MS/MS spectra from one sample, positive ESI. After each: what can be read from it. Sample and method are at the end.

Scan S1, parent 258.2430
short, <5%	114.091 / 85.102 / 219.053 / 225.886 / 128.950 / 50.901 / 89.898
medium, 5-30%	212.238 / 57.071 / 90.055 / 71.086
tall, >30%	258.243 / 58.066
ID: Ion C15H32NO2+, likely [M+H]+ of C15H31NO2; structure open. Observed at 8.0 min.
Fragment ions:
- m/z 258.243 precursor
- m/z 212.238 C14H30N+ (CH2O2 lost)
- m/z 114.091 C6H12NO+
- m/z 90.055 C3H8NO2+
- m/z 85.102 C6H13+
- m/z 71.086 C5H11+
- m/z 58.066 C3H8N+
- m/z 57.071 C4H9+
Chance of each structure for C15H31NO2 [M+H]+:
- N-Dodecylsarcosinate, CCCCCCCCCCCCN(C)CC(=O)O 33%
- something else 67%

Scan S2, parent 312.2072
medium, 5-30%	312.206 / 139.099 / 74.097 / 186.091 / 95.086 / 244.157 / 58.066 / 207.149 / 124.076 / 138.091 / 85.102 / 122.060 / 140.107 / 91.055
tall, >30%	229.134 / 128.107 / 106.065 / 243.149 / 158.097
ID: Ion C19H26N3O+; neutral C19H25N3O, RDBE 9; structure open. Observed at 8.3 min.
Fragment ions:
- m/z 312.206 precursor
- m/z 243.149 C15H19N2O+ (C4H7N lost)
- m/z 229.134 C14H17N2O+ (C5H9N lost)
- m/z 186.091 C12H12NO+
- m/z 158.097 C11H12N+
- m/z 140.107 C8H14NO+
- m/z 138.091 C8H12NO+
- m/z 128.107 C7H14NO+
- m/z 124.076 C7H10NO+
- m/z 122.060 C7H8NO+
- m/z 106.065 C7H8N+
- m/z 95.086 C7H11+
- m/z 91.055 C7H7+
- m/z 85.102 C6H13+
- m/z 74.097 C4H12N+
- m/z 58.066 C3H8N+

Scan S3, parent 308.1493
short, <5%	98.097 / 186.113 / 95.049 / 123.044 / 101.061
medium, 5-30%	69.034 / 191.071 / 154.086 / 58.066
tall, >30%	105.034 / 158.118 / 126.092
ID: The ion is C16H22NO5+. Likely class: Carboxylic acids and derivatives. Observed at 7.7 min.
Fragment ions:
- m/z 191.071 C11H11O3+
- m/z 158.118 C8H16NO2+
- m/z 154.086 C8H12NO2+
- m/z 126.092 C7H12NO+
- m/z 105.034 C7H5O+
- m/z 69.034 C4H5O+
- m/z 58.066 C3H8N+

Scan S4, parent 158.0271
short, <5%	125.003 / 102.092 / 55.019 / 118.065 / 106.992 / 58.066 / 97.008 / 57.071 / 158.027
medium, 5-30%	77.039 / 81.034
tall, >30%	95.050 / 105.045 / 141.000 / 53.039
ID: [M+H]+, C6H7NO2S, c1ccccc1S(=N)(=O)O, Benzenesulfonamide [level 2]. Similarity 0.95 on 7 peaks. Observed at 7.7 min.
Fragment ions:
- m/z 158.027 precursor
- m/z 141.000 C6H5O2S+ (NH3 lost)
- m/z 95.050 C6H7O+ (HNOS lost)
- m/z 81.034 C5H5O+ (CH3NOS lost)
- m/z 77.039 C6H5+ phenyl
- m/z 55.019 C3H3O+
- m/z 53.039 C4H5+

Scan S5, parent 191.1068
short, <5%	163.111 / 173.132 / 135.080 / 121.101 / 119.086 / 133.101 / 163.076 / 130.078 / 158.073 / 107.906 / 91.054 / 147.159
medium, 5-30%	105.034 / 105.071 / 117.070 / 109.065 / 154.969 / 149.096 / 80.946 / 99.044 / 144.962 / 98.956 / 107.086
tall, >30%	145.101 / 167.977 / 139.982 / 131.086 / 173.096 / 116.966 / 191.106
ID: The ion is C12H15O2+. Observed at 7.8 min.
Fragment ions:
- m/z 191.106 precursor
- m/z 173.096 C12H13O+ (H2O lost)
- m/z 163.111 C11H15O+ (CO lost)
- m/z 149.096 C10H13O+ (C2H2O lost)
- m/z 145.101 C11H13+ (CH2O2 lost)
- m/z 135.080 C9H11O+ (C3H4O lost)
- m/z 131.086 C10H11+ (C2H4O2 lost)
- m/z 121.101 C9H13+ (C3H2O2 lost)
- m/z 119.086 C9H11+ (C3H4O2 lost)
- m/z 117.070 C9H9+ (C3H6O2 lost)
- m/z 109.065 C7H9O+ (C5H6O lost)
- m/z 107.086 C8H11+ (C4H4O2 lost)
- m/z 105.071 C8H9+ (C4H6O2 lost)
- m/z 105.034 C7H5O+ (C5H10O lost)
- m/z 99.044 C5H7O2+ (C7H8 lost)
Chance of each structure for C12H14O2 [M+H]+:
- Ligustilide, CCCC=C1OC(=O)C2=C1CCC=C2 14%
- something else 86%

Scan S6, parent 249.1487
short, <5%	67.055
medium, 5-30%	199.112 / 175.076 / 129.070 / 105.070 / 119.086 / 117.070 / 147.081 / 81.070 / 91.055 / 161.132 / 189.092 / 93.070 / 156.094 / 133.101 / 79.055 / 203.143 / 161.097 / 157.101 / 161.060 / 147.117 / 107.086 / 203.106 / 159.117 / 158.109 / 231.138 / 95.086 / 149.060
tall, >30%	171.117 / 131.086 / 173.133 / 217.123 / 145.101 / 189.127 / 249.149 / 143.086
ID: Ion C15H21O3+, likely [M+H]+ of C15H20O3; structure open. Observed at 7.4 min.
Fragment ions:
- m/z 249.149 precursor
- m/z 231.138 C15H19O2+ (H2O lost)
- m/z 217.123 C14H17O2+ (CH4O lost)
- m/z 203.106 C13H15O2+ (C2H6O lost)
- m/z 199.112 C14H15O+ (CH6O2 lost)
- m/z 189.127 C13H17O+ (C2H4O2 lost)
- m/z 189.092 C12H13O2+ (C3H8O lost)
- m/z 175.076 C11H11O2+ (C4H10O lost)
- m/z 173.133 C13H17+ (C2H4O3 lost)
- m/z 171.117 C13H15+ (C2H6O3 lost)
- m/z 161.132 C12H17+ (C3H4O3 lost)
- m/z 161.097 C11H13O+ (C4H8O2 lost)
- m/z 161.060 C10H9O2+ (C5H12O lost)
- m/z 159.117 C12H15+ (C3H6O3 lost)
- m/z 157.101 C12H13+ (C3H8O3 lost)
- m/z 156.094 C12H12+•
- m/z 149.060 C9H9O2+
- m/z 147.117 C11H15+
- m/z 147.081 C10H11O+
- m/z 145.101 C11H13+
- m/z 143.086 C11H11+
- m/z 133.101 C10H13+
- m/z 131.086 C10H11+
- m/z 129.070 C10H9+
- m/z 119.086 C9H11+
- m/z 117.070 C9H9+
- m/z 107.086 C8H11+
- m/z 105.070 C8H9+
- m/z 95.086 C7H11+
- m/z 93.070 C7H9+
- m/z 91.055 C7H7+
- m/z 81.070 C6H9+
- m/z 79.055 C6H7+
- m/z 67.055 C5H7+

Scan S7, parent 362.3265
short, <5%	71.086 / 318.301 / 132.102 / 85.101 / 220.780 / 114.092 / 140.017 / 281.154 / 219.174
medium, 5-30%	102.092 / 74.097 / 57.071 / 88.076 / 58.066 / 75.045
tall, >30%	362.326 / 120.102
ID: The ion is C20H44NO4+. Likely class: Organonitrogen compounds. Observed at 7.7 min.
Fragment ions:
- m/z 362.326 precursor
- m/z 318.301 C18H40NO3+ (C2H4O lost)
- m/z 132.102 C6H14NO2+
- m/z 120.102 C5H14NO2+
- m/z 114.092 C6H12NO+
- m/z 102.092 C5H12NO+
- m/z 88.076 C4H10NO+
- m/z 85.101 C6H13+
- m/z 75.045 C3H7O2+
- m/z 74.097 C4H12N+
- m/z 71.086 C5H11+
- m/z 58.066 C3H8N+
- m/z 57.071 C4H9+

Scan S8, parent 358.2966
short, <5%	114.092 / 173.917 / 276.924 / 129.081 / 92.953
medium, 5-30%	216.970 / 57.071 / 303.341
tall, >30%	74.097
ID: The ion is C20H40NO4+. Observed at 8.3 min.
Fragment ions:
- m/z 74.097 C4H12N+
- m/z 57.071 C4H9+

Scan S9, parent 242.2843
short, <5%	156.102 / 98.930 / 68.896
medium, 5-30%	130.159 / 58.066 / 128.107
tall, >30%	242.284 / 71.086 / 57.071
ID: The ion is C16H36N+. Likely class: Organonitrogen compounds. Observed at 7.4 min.
Fragment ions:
- m/z 242.284 precursor
- m/z 130.159 C8H20N+
- m/z 71.086 C5H11+
- m/z 58.066 C3H8N+
- m/z 57.071 C4H9+

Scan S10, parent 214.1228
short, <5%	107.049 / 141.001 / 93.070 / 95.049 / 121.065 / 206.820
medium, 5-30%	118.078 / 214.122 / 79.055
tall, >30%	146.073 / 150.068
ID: The ion is C14H16NO+. Observed at 7.4 min.
Fragment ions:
- m/z 214.122 precursor
- m/z 146.073 C10H10O+•
- m/z 118.078 C9H10+•
- m/z 79.055 C6H7+

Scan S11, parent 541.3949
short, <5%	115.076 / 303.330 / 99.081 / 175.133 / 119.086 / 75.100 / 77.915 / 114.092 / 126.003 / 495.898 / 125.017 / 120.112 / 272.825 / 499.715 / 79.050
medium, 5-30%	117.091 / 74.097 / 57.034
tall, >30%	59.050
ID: Neutral formula C27H56O10 ([M+H]+); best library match PPG (9), SMILES CC(O)COC(C)COC(C)COC(C)COC(C)COC(C)COC(C)COC(C)COC(C)CO. A positional isomer or stereoisomer could give the same spectrum. Belongs to Organic oxygen compounds > Organooxygen compounds. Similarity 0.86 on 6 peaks. Observed at 7.7 min.
Fragment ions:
- m/z 175.133 C9H19O3+
- m/z 117.091 C6H13O2+
- m/z 115.076 C6H11O2+
- m/z 99.081 C6H11O+
- m/z 59.050 C3H7O+
- m/z 57.034 C3H5O+

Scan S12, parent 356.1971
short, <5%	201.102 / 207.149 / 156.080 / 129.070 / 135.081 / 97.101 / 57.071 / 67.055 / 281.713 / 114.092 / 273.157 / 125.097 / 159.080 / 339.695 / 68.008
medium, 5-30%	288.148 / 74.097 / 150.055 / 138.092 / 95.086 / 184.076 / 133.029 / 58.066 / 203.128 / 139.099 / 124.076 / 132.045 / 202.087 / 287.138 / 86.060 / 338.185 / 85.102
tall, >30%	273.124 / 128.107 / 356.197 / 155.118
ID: Ion formula probably C20H26N3O3+. Observed at 7.1 min.
Fragment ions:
- m/z 356.197 precursor
- m/z 288.148 C16H20N2O3+•
- m/z 273.124 C15H17N2O3+ (C5H9N lost)
- m/z 207.149 C12H19N2O+
- m/z 202.087 C12H12NO2+
- m/z 201.102 C12H13N2O+
- m/z 184.076 C12H10NO+
- m/z 155.118 C8H15N2O+
- m/z 150.055 C8H8NO2+
- m/z 138.092 C8H12NO+
- m/z 133.029 C8H5O2+
- m/z 132.045 C8H6NO+
- m/z 129.070 C10H9+
- m/z 128.107 C7H14NO+
- m/z 124.076 C7H10NO+
- m/z 95.086 C7H11+
- m/z 86.060 C4H8NO+
- m/z 85.102 C6H13+
- m/z 74.097 C4H12N+
- m/z 58.066 C3H8N+

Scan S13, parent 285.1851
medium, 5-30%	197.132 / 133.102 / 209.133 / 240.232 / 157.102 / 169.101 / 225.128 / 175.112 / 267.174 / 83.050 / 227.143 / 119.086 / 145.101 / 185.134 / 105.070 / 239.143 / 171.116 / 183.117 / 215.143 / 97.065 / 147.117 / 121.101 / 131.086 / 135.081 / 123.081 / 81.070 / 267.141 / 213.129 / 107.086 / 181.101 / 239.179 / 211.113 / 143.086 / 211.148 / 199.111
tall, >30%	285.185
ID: The ion is C19H25O2+. Observed at 8.4 min.
Fragment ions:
- m/z 285.185 precursor
- m/z 239.143 C17H19O+ (C2H6O lost)
- m/z 227.143 C16H19O+ (C3H6O lost)
- m/z 225.128 C16H17O+ (C3H8O lost)
- m/z 213.129 C15H17O+ (C4H8O lost)
- m/z 211.148 C16H19+ (C3H6O2 lost)
- m/z 211.113 C15H15O+ (C4H10O lost)
- m/z 209.133 C16H17+ (C3H8O2 lost)
- m/z 197.132 C15H17+ (C4H8O2 lost)
- m/z 185.134 C14H17+
- m/z 183.117 C14H15+
- m/z 181.101 C14H13+
- m/z 175.112 C12H15O+
- m/z 169.101 C13H13+
- m/z 157.102 C12H13+
- m/z 147.117 C11H15+
- m/z 145.101 C11H13+
- m/z 143.086 C11H11+
- m/z 135.081 C9H11O+
- m/z 133.102 C10H13+
- m/z 131.086 C10H11+
- m/z 123.081 C8H11O+
- m/z 121.101 C9H13+
- m/z 119.086 C9H11+
- m/z 107.086 C8H11+
- m/z 105.070 C8H9+
- m/z 97.065 C6H9O+
- m/z 83.050 C5H7O+
- m/z 81.070 C6H9+
Chance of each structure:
- Androsta-4,6-diene-3,17-dione, CC12CCC3C(C=CC4=CC(=O)CCC43C)C1CCC2=O as [M+H]+ 25%
- 6beta-hydroxyandrost-4-ene-3,17-dione, CC12CCC3C(CC(O)C4=CC(=O)CCC43C)C1CCC2=O as [M+H-H2O]+ 4%
- CC12CCC3C4(C)CCC(=O)C=C4CCC3(O)C1CCC2=O as [M+H-H2O]+ 3%
- something else 68%

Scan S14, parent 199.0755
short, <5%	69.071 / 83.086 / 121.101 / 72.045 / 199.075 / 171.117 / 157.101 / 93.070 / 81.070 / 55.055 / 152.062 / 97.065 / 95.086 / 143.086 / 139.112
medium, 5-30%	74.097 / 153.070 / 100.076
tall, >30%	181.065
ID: Ion C13H11O2+, likely [M+H]+ of C13H10O2; structure open. Observed at 7.3 min.
Fragment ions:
- m/z 199.075 precursor
- m/z 181.065 C13H9O+ (H2O lost)
- m/z 153.070 C12H9+ (CH2O2 lost)
Chance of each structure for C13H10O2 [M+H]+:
- Xanthydrol, OC1c2ccccc2Oc2ccccc21 5%
- 4-phenylbenzoic-acid, O=C(O)c1ccc(-c2ccccc2)cc1 4%
- 2-phenylbenzoic acid, O=C(O)c1ccccc1-c1ccccc1 3%
- something else 88%

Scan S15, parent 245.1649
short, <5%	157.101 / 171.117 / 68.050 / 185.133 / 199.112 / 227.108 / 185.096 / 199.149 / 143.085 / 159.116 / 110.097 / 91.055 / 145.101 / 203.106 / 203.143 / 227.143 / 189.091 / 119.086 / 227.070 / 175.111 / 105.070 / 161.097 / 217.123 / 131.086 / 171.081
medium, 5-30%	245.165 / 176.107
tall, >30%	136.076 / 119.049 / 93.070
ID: The ion is C15H21N2O+. Observed at 7.2 min.
Fragment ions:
- m/z 245.165 precursor
- m/z 176.107 C11H14NO+ (C4H7N lost)
- m/z 157.101 C12H13+ (C3H8N2O lost)
- m/z 136.076 C8H10NO+
- m/z 119.049 C8H7O+
- m/z 93.070 C7H9+

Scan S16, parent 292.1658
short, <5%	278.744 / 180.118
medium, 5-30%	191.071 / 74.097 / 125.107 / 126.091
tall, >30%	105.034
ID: Ion formula probably C15H22N3O3+. Observed at 7.5 min.
Fragment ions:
- m/z 191.071 C11H11O3+
- m/z 126.091 C7H12NO+
- m/z 125.107 C7H13N2+
- m/z 105.034 C7H5O+
- m/z 74.097 C4H12N+

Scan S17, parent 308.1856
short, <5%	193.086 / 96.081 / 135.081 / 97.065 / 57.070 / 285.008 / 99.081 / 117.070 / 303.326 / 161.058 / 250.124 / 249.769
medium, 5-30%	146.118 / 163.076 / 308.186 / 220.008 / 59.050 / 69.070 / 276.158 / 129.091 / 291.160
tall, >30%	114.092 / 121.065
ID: The ion is C17H26NO4+. Observed at 8.2 min.
Fragment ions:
- m/z 308.186 precursor
- m/z 291.160 C17H23O4+ (NH3 lost)
- m/z 193.086 C11H13O3+
- m/z 163.076 C10H11O2+
- m/z 146.118 C7H16NO2+
- m/z 129.091 C7H13O2+
- m/z 121.065 C8H9O+
- m/z 114.092 C6H12NO+
- m/z 96.081 C6H10N+
- m/z 69.070 C5H9+
- m/z 59.050 C3H7O+

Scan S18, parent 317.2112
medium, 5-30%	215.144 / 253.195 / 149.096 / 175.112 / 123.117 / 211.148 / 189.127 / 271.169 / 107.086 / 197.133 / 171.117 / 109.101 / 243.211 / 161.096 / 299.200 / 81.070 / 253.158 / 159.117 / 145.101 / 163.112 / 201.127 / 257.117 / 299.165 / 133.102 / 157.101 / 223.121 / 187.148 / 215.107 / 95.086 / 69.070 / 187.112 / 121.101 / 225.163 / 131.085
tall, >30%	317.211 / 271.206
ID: The ion is C20H29O3+. Observed at 7.8 min.
Fragment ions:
- m/z 317.211 precursor
- m/z 271.206 C19H27O+ (CH2O2 lost)
- m/z 271.169 C18H23O2+ (C2H6O lost)
- m/z 253.195 C19H25+ (CH2O2 + H2O lost)
- m/z 243.211 C18H27+ (C2H2O3 lost)
- m/z 215.144 C15H19O+
- m/z 215.107 C14H15O2+
- m/z 211.148 C16H19+
- m/z 201.127 C14H17O+
- m/z 197.133 C15H17+
- m/z 189.127 C13H17O+
- m/z 187.148 C14H19+
- m/z 187.112 C13H15O+
- m/z 175.112 C12H15O+
- m/z 171.117 C13H15+
- m/z 163.112 C11H15O+
- m/z 161.096 C11H13O+
- m/z 159.117 C12H15+
- m/z 157.101 C12H13+
- m/z 149.096 C10H13O+
- m/z 145.101 C11H13+
- m/z 133.102 C10H13+
- m/z 131.085 C10H11+
- m/z 123.117 C9H15+
- m/z 121.101 C9H13+
- m/z 109.101 C8H13+
- m/z 107.086 C8H11+
- m/z 95.086 C7H11+
- m/z 81.070 C6H9+
- m/z 69.070 C5H9+
Chance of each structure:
- C=CC1(C)C=C2C(=O)CC3C(C)(C(=O)O)CCCC3(C)C2CC1 as [M+H]+ 11%
- CC(C)C1C=CC2=C(CCC3C(C)(C(=O)O)CCCC23C)C1=O as [M+H]+ 10%
- C=CC1(C)CCC2=C(CCC3C(C)(C(=O)O)CCCC23C)C1=O as [M+H]+ 7%
- CC(C)C1(O)C=C2C(=O)CC3C(C)(C(=O)O)CCCC3(C)C2CC1 as [M+H-H2O]+ 5%
- something else 67%

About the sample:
Source given for the study: environmental samples
Instrument: Q Exactive HF
Study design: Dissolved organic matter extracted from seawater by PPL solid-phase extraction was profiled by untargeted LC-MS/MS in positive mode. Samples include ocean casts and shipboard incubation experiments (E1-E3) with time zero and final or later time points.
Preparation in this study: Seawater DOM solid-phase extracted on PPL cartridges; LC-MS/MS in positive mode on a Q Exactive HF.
Extract: PPL solid-phase extraction
Setting: ocean cast 12
Method: LC-MS/MS positive mode, Q Exactive HF
Material: seawater dissolved organic matter
Study: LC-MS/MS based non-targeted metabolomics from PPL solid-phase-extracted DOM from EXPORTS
Tags: DOM, LC-MS/MS
Repository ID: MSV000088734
